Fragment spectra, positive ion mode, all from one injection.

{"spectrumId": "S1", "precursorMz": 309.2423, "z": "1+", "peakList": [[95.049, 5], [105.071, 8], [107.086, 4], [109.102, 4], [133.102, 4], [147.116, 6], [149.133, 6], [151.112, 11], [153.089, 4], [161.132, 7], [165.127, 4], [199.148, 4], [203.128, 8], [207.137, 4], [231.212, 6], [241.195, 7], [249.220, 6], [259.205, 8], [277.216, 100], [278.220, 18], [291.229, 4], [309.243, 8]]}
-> The ion is C19H33O3+. Likely class: Fatty Acyls. Confidence 1.00. It comes off at 543 s.
Peak formulas, by exact mass: m/z 95.049 C6H7O+; m/z 147.116 C11H15+; m/z 149.133 C11H17+; m/z 151.112 C10H15O+; m/z 161.132 C12H17+; m/z 165.127 C11H17O+; m/z 241.195 C18H25+ (loss of CH8O3); m/z 249.220 C17H29O+ (loss of C2H4O2); m/z 259.205 C18H27O+ (loss of CH6O2); m/z 277.216 C18H29O2+ (loss of CH4O); m/z 309.243 C19H33O3+ (precursor)

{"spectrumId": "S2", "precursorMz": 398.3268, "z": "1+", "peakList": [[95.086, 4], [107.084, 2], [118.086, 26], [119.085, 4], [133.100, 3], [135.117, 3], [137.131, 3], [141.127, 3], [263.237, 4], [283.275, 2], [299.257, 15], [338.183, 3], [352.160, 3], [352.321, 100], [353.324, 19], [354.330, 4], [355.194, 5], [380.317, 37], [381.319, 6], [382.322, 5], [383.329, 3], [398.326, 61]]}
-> The ion is C23H44NO4+. Likely class: Carboxylic acids and derivatives. Confidence 1.00. It comes off at 491 s.
Peak formulas, by exact mass: m/z 95.086 C7H11+; m/z 118.086 C5H12NO2+; m/z 119.085 C9H11+; m/z 299.257 C18H35O3+ (loss of C5H9NO); m/z 352.321 C22H42NO2+ (loss of CH2O2); m/z 380.317 C23H42NO3+ (loss of H2O); m/z 398.326 C23H44NO4+ (precursor)

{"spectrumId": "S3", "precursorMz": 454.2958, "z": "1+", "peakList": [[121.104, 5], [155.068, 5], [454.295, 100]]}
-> Ion C23H45NNaO4S+, likely [M+Na]+ of C23H45NO4S; structure open. Likely class: Carboxylic acids and derivatives. Another ion of the same compound would help confirm this. Confidence 0.92. It comes off at 468 s.
Peak formulas, by exact mass: m/z 155.068 C6H12NaO3+; m/z 454.295 C23H45NNaO4S+ (precursor)

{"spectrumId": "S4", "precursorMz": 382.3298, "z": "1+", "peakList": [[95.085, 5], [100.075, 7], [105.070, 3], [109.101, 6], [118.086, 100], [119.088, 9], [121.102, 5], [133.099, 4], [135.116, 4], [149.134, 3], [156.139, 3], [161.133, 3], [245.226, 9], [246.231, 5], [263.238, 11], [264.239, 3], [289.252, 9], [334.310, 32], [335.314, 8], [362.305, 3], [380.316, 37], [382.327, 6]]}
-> Tentative composition C23H44NO3+. Likely class: Carboxylic acids and derivatives. Confidence 0.80. It comes off at 545 s.
Peak formulas, by exact mass: m/z 95.085 C7H11+; m/z 100.075 C5H10NO+; m/z 109.101 C8H13+; m/z 118.086 C5H12NO2+; m/z 121.102 C9H13+; m/z 263.238 C18H31O+; m/z 289.252 C20H33O+ (loss of C3H11NO2); m/z 334.310 C22H40NO+ (loss of CH4O2); m/z 382.327 C23H44NO3+ (precursor)

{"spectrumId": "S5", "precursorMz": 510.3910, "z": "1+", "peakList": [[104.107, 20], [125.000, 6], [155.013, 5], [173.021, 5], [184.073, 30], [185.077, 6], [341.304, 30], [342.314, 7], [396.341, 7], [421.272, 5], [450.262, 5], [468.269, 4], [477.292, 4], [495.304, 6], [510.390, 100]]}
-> Ion C26H57NO6P+, likely [M+H]+ of C26H56NO6P; structure open. Likely class: Glycerophospholipids. Confidence 0.96. It comes off at 494 s.
Peak formulas, by exact mass: m/z 104.107 C5H14NO+; m/z 125.000 C2H6O4P+; m/z 173.021 C3H10O6P+; m/z 184.073 C5H15NO4P+; m/z 341.304 C21H41O3+; m/z 342.314 C24H40N+; m/z 510.390 C26H57NO6P+ (precursor)

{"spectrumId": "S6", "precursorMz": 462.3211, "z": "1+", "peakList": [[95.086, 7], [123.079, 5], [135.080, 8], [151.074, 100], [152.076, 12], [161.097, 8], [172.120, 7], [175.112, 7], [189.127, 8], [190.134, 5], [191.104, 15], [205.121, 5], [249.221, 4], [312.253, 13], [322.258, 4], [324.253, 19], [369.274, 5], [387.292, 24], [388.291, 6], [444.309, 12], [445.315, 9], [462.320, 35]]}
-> Ion C27H44NO5+, likely [M+H]+ of C27H43NO5; structure open. Confidence 0.96. It comes off at 456 s.
Ranked candidates for C27H43NO5 [M+H]+: Cc1c(O)cc2c(c1C)OC(C)(CCCC(C)CCCC(C)CCC(=O)NCC(=O)O)CC2 (in silico), p=0.20; something else, p=0.80
Peak formulas, by exact mass: m/z 123.079 C8H11O+; m/z 135.080 C9H11O+; m/z 151.074 C9H11O2+; m/z 175.112 C12H15O+; m/z 189.127 C13H17O+; m/z 205.121 C13H17O2+; m/z 249.221 C17H29O+; m/z 312.253 C18H34NO3+; m/z 324.253 C19H34NO3+; m/z 444.309 C27H42NO4+ (loss of H2O); m/z 462.320 C27H44NO5+ (precursor)

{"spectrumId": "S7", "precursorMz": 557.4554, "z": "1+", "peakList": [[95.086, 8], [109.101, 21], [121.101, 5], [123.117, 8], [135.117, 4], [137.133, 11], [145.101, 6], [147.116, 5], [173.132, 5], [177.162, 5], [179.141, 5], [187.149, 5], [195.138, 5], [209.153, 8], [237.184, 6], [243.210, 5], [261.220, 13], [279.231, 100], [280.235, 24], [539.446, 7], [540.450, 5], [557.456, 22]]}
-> The ion is C36H61O4+. Likely class: Fatty Acyls. Confidence 1.00. It comes off at 532 s.
Peak formulas, by exact mass: m/z 95.086 C7H11+; m/z 109.101 C8H13+; m/z 121.101 C9H13+; m/z 123.117 C9H15+; m/z 135.117 C10H15+; m/z 137.133 C10H17+; m/z 145.101 C11H13+; m/z 147.116 C11H15+; m/z 173.132 C13H17+; m/z 187.149 C14H19+; m/z 195.138 C12H19O2+; m/z 209.153 C13H21O2+; m/z 237.184 C15H25O2+; m/z 243.210 C18H27+; m/z 261.220 C18H29O+; m/z 279.231 C18H31O2+; m/z 539.446 C36H59O3+ (loss of H2O); m/z 557.456 C36H61O4+ (precursor)

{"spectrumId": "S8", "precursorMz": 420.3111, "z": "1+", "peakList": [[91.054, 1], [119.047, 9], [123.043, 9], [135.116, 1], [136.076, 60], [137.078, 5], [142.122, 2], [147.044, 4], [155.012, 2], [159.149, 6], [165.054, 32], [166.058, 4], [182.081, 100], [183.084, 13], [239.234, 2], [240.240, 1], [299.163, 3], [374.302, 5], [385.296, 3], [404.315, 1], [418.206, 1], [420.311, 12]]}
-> Putatively Tyr-C16:0 (C25H41NO4, [M+H]+): CCCCCCCCCCCCCCCC(=O)NC(Cc1ccc(O)cc1)C(=O)O Chain isomers are possible. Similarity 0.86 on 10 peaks. It comes off at 522 s.
Peak formulas, by exact mass: m/z 91.054 C7H7+; m/z 123.043 C7H7O2+; m/z 136.076 C8H10NO+; m/z 147.044 C9H7O2+; m/z 165.054 C9H9O3+; m/z 182.081 C9H12NO3+; m/z 420.311 C25H42NO4+ (precursor)

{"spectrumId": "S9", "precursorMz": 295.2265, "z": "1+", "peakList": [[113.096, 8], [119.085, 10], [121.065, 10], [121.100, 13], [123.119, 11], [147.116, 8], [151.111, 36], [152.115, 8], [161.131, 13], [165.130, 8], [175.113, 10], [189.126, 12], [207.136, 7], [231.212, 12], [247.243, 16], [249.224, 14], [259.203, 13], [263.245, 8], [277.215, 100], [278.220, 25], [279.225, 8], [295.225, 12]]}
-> The ion is C18H31O3+. Confidence 1.00. It comes off at 451 s.
Peak formulas, by exact mass: m/z 113.096 C7H13O+; m/z 119.085 C9H11+; m/z 121.065 C8H9O+; m/z 147.116 C11H15+; m/z 151.111 C10H15O+; m/z 231.212 C17H27+ (loss of CH2O2 + H2O); m/z 277.215 C18H29O2+ (loss of H2O); m/z 295.225 C18H31O3+ (precursor)

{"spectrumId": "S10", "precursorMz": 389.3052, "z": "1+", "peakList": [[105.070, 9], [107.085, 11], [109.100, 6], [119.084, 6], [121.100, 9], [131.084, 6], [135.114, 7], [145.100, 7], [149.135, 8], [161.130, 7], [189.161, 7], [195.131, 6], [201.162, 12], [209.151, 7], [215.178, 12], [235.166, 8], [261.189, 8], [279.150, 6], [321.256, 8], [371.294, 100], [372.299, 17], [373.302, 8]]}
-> The ion is C25H41O3+. Another ion of the same compound would help confirm this. Confidence 0.94. It comes off at 454 s.
Peak formulas, by exact mass: m/z 105.070 C8H9+; m/z 107.085 C8H11+; m/z 121.100 C9H13+; m/z 145.100 C11H13+; m/z 201.162 C15H21+; m/z 215.178 C16H23+; m/z 321.256 C24H33+ (loss of CH8O3); m/z 371.294 C25H39O2+ (loss of H2O)

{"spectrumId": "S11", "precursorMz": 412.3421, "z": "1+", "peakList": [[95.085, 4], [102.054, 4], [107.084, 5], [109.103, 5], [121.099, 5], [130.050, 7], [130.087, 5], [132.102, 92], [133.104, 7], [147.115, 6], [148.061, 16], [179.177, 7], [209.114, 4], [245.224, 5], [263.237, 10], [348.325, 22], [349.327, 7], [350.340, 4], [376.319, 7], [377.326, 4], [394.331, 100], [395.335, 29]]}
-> The ion is C24H46NO4+. Likely class: Carboxylic acids and derivatives. Confidence 1.00. It comes off at 463 s.
Peak formulas, by exact mass: m/z 130.050 C5H8NO3+; m/z 130.087 C6H12NO2+; m/z 132.102 C6H14NO2+; m/z 148.061 C5H10NO4+; m/z 263.237 C18H31O+; m/z 348.325 C23H42NO+ (loss of CH2O2 + H2O); m/z 376.319 C24H42NO2+ (loss of 2 H2O); m/z 394.331 C24H44NO3+ (loss of H2O)

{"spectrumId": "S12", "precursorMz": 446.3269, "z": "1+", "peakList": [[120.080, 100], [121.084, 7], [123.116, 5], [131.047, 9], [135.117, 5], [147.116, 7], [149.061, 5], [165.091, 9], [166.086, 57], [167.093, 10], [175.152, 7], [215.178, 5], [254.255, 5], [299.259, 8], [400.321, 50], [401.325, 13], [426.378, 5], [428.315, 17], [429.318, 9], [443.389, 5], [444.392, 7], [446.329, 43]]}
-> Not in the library, but it fragments like 3-hydroxytetradecanoyl phenylalanine (CCCCCCCCCCCC(O)CC(=O)NC(Cc1ccccc1)C(=O)O) offset by +54.0470 = +C4H6. Ion C27H44NO4+, neutral C27H43NO4. The scaffold is a hypothesis. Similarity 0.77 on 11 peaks. It comes off at 513 s.
Peak formulas, by exact mass: m/z 120.080 C8H10N+; m/z 123.116 C9H15+; m/z 135.117 C10H15+; m/z 147.116 C11H15+; m/z 166.086 C9H12NO2+; m/z 400.321 C26H42NO2+ (loss of CH2O2); m/z 428.315 C27H42NO3+ (loss of H2O); m/z 446.329 C27H44NO4+ (precursor)

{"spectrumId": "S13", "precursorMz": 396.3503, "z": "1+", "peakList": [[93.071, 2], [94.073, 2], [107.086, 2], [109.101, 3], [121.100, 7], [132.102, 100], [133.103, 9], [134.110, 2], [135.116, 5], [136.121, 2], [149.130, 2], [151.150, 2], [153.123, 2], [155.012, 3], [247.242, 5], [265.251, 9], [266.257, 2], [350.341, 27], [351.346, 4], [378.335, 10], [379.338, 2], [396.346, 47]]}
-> [M+H]+ of FA 18:1 amide of leucine, C24H45NO3. Confidence 0.95. It comes off at 495 s.
Peak formulas, by exact mass: m/z 121.100 C9H13+; m/z 132.102 C6H14NO2+; m/z 135.116 C10H15+; m/z 247.242 C18H31+; m/z 265.251 C18H33O+; m/z 350.341 C23H44NO+ (loss of CH2O2); m/z 378.335 C24H44NO2+ (loss of H2O); m/z 396.346 C24H46NO3+ (precursor)

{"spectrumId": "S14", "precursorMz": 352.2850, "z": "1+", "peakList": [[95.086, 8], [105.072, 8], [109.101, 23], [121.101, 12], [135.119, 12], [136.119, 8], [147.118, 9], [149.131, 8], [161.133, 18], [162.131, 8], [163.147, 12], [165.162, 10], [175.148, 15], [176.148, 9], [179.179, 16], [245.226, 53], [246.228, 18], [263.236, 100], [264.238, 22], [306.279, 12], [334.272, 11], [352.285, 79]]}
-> The ion is C21H38NO3+. Confidence 0.99. It comes off at 509 s.
Peak formulas, by exact mass: m/z 95.086 C7H11+; m/z 109.101 C8H13+; m/z 121.101 C9H13+; m/z 161.133 C12H17+; m/z 163.147 C12H19+; m/z 175.148 C13H19+; m/z 179.179 C13H23+; m/z 245.226 C18H29+; m/z 263.236 C18H31O+ (loss of C3H7NO2); m/z 306.279 C20H36NO+ (loss of CH2O2); m/z 334.272 C21H36NO2+ (loss of H2O); m/z 352.285 C21H38NO3+ (precursor)

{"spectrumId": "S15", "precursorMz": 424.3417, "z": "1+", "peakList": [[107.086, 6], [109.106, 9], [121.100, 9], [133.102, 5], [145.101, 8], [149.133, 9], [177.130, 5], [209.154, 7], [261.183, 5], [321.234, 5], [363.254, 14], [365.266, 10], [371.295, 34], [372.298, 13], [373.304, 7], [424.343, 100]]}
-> The ion is C25H46NO4+. Confidence 0.97. It comes off at 453 s.
Peak formulas, by exact mass: m/z 107.086 C8H11+; m/z 121.100 C9H13+; m/z 133.102 C10H13+; m/z 145.101 C11H13+; m/z 149.133 C11H17+; m/z 209.154 C13H21O2+; m/z 371.295 C25H39O2+ (loss of 2 H2O + NH3); m/z 424.343 C25H46NO4+ (precursor)

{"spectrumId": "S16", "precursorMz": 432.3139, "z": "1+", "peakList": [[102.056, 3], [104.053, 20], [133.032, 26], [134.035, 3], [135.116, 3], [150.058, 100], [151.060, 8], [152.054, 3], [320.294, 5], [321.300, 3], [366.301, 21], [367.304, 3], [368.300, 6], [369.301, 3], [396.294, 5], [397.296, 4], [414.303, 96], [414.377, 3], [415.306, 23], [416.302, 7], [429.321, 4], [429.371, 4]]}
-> Ion C23H46NO4S+, likely [M+H]+ of C23H45NO4S; structure open. Likely class: Carboxylic acids and derivatives. Confidence 0.94. It comes off at 468 s.
Ranked candidates for C23H45NO4S [M+H]+: CCCCCCC(O)CCCCCCCCCCC(=O)NC(CCSC)C(=O)O (in silico), p=0.17; something else, p=0.83
Peak formulas, by exact mass: m/z 104.053 C4H10NS+; m/z 133.032 C5H9O2S+; m/z 150.058 C5H12NO2S+; m/z 320.294 C21H38NO+; m/z 366.301 C22H40NO3+ (loss of CH6OS); m/z 368.300 C22H42NOS+ (loss of CH2O2 + H2O); m/z 396.294 C23H42NO2S+ (loss of 2 H2O); m/z 414.303 C23H44NO3S+ (loss of H2O)

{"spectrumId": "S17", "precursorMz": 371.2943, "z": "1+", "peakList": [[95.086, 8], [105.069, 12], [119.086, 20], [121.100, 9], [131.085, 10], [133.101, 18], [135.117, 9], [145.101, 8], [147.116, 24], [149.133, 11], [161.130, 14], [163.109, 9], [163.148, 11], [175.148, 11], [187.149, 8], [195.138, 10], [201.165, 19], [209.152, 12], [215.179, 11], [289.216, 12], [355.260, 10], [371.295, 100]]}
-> The ion is C25H39O2+. Confidence 1.00. May be an in-source fragment of S15. It comes off at 453 s.
Peak formulas, by exact mass: m/z 95.086 C7H11+; m/z 105.069 C8H9+; m/z 119.086 C9H11+; m/z 131.085 C10H11+; m/z 133.101 C10H13+; m/z 135.117 C10H15+; m/z 145.101 C11H13+; m/z 147.116 C11H15+; m/z 163.148 C12H19+; m/z 175.148 C13H19+; m/z 187.149 C14H19+; m/z 195.138 C12H19O2+; m/z 215.179 C16H23+; m/z 289.216 C19H29O2+ (loss of C6H10); m/z 371.295 C25H39O2+ (precursor)

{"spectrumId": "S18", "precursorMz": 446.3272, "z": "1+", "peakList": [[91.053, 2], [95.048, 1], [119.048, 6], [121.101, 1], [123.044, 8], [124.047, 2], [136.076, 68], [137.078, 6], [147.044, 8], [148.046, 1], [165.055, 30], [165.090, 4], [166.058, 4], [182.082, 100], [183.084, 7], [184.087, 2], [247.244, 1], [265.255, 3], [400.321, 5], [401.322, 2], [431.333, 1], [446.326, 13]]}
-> The ion is C27H44NO4+. Likely class: Carboxylic acids and derivatives. Confidence 1.00. It comes off at 536 s.
Peak formulas, by exact mass: m/z 119.048 C8H7O+; m/z 123.044 C7H7O2+; m/z 136.076 C8H10NO+; m/z 147.044 C9H7O2+; m/z 165.055 C9H9O3+; m/z 182.082 C9H12NO3+; m/z 400.321 C26H42NO2+ (loss of CH2O2); m/z 446.326 C27H44NO4+ (precursor)

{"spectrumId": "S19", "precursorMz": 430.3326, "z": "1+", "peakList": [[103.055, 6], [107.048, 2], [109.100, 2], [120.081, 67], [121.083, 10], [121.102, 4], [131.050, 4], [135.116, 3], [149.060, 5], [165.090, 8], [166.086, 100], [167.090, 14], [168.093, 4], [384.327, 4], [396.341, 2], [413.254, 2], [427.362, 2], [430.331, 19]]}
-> The ion is C27H44NO3+. Likely class: Carboxylic acids and derivatives. Confidence 1.00. It comes off at 496 s.
Peak formulas, by exact mass: m/z 103.055 C8H7+; m/z 120.081 C8H10N+; m/z 149.060 C9H9O2+; m/z 165.090 C10H13O2+; m/z 166.086 C9H12NO2+; m/z 430.331 C27H44NO3+ (precursor)

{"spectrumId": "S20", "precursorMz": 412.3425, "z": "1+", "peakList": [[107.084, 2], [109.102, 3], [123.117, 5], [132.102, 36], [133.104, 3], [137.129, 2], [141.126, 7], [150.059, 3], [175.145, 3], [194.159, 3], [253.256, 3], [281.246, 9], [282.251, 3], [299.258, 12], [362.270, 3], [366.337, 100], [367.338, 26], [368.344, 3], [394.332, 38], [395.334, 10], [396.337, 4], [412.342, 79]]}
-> The ion is C24H46NO4+. Likely class: Carboxylic acids and derivatives. Confidence 1.00. It comes off at 512 s.
Peak formulas, by exact mass: m/z 123.117 C9H15+; m/z 132.102 C6H14NO2+; m/z 281.246 C18H33O2+; m/z 299.258 C18H35O3+; m/z 366.337 C23H44NO2+ (loss of CH2O2); m/z 394.332 C24H44NO3+ (loss of H2O); m/z 412.342 C24H46NO4+ (precursor)

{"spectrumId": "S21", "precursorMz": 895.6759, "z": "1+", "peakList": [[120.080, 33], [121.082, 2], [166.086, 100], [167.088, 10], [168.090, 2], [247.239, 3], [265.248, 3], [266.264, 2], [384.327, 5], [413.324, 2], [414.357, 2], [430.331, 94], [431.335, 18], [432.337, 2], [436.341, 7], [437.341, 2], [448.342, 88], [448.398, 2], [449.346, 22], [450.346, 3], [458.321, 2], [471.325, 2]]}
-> The ion is C54H91N2O8+. Likely class: Carboxylic acids and derivatives. Confidence 0.96. It comes off at 497 s.
Peak formulas, by exact mass: m/z 120.080 C8H10N+; m/z 166.086 C9H12NO2+; m/z 384.327 C26H42NO+; m/z 430.331 C27H44NO3+; m/z 436.341 C26H46NO4+; m/z 448.342 C27H46NO4+

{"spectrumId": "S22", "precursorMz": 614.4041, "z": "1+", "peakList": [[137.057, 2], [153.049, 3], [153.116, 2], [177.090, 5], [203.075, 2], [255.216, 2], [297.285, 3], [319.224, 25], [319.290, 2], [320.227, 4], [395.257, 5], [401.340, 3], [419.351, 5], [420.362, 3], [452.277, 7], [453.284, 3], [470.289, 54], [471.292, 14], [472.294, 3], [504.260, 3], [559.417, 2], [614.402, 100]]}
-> Ion C34H57NNaO7+, likely [M+Na]+ of C34H57NO7; structure open. Likely class: Steroids and steroid derivatives. Another ion of the same compound would help confirm this. Confidence 0.91. It comes off at 480 s.
Peak formulas, by exact mass: m/z 137.057 C6H10NaO2+; m/z 177.090 C11H13O2+; m/z 395.257 C24H36NaO3+; m/z 452.277 C26H39NNaO4+; m/z 470.289 C26H41NNaO5+; m/z 614.402 C34H57NNaO7+ (precursor)

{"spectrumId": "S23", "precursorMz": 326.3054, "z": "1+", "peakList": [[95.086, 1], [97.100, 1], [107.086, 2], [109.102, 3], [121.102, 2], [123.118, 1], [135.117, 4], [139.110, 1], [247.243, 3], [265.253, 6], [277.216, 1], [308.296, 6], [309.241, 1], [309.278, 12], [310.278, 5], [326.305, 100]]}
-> The ion is C20H40NO2+. Confidence 1.00. It comes off at 526 s.
Peak formulas, by exact mass: m/z 95.086 C7H11+; m/z 107.086 C8H11+; m/z 121.102 C9H13+; m/z 123.118 C9H15+; m/z 135.117 C10H15+; m/z 265.253 C18H33O+ (loss of C2H7NO); m/z 308.296 C20H38NO+ (loss of H2O); m/z 309.278 C20H37O2+ (loss of NH3); m/z 326.305 C20H40NO2+ (precursor)

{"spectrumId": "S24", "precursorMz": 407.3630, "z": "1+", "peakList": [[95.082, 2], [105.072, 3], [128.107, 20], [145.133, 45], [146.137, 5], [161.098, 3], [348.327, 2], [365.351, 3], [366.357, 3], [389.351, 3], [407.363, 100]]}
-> Ion C25H47N2O2+, likely [M+H]+ of C25H46N2O2; structure open. Confidence 0.91. It comes off at 500 s.
Peak formulas, by exact mass: m/z 128.107 C7H14NO+; m/z 145.133 C7H17N2O+; m/z 348.327 C23H42NO+ (loss of C2H5NO); m/z 365.351 C23H45N2O+ (loss of C2H2O); m/z 389.351 C25H45N2O+ (loss of H2O); m/z 407.363 C25H47N2O2+ (precursor)

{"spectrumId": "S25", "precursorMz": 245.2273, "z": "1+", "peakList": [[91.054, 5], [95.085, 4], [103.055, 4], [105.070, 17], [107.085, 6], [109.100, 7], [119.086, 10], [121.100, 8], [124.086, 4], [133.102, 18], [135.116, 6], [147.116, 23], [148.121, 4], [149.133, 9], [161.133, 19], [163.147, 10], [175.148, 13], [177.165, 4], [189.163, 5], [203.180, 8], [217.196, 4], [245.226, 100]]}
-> The ion is C18H29+. May be an in-source fragment. Confidence 1.00. It comes off at 538 s.
Peak formulas, by exact mass: m/z 91.054 C7H7+; m/z 95.085 C7H11+; m/z 103.055 C8H7+; m/z 105.070 C8H9+; m/z 107.085 C8H11+; m/z 119.086 C9H11+; m/z 121.100 C9H13+; m/z 133.102 C10H13+; m/z 135.116 C10H15+; m/z 147.116 C11H15+ (loss of C7H14); m/z 149.133 C11H17+ (loss of C7H12); m/z 161.133 C12H17+ (loss of C6H12); m/z 163.147 C12H19+ (loss of C6H10); m/z 175.148 C13H19+ (loss of C5H10); m/z 189.163 C14H21+ (loss of C4H8); m/z 203.180 C15H23+ (loss of C3H6); m/z 217.196 C16H25+ (loss of C2H4); m/z 245.226 C18H29+ (precursor)

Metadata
Organism: Homo sapiens
Mass spectrometer: maXis
Study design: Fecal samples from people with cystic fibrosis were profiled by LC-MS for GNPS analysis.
Material: feces
Clinical group: cystic fibrosis
Study: CF Fecal study
Repository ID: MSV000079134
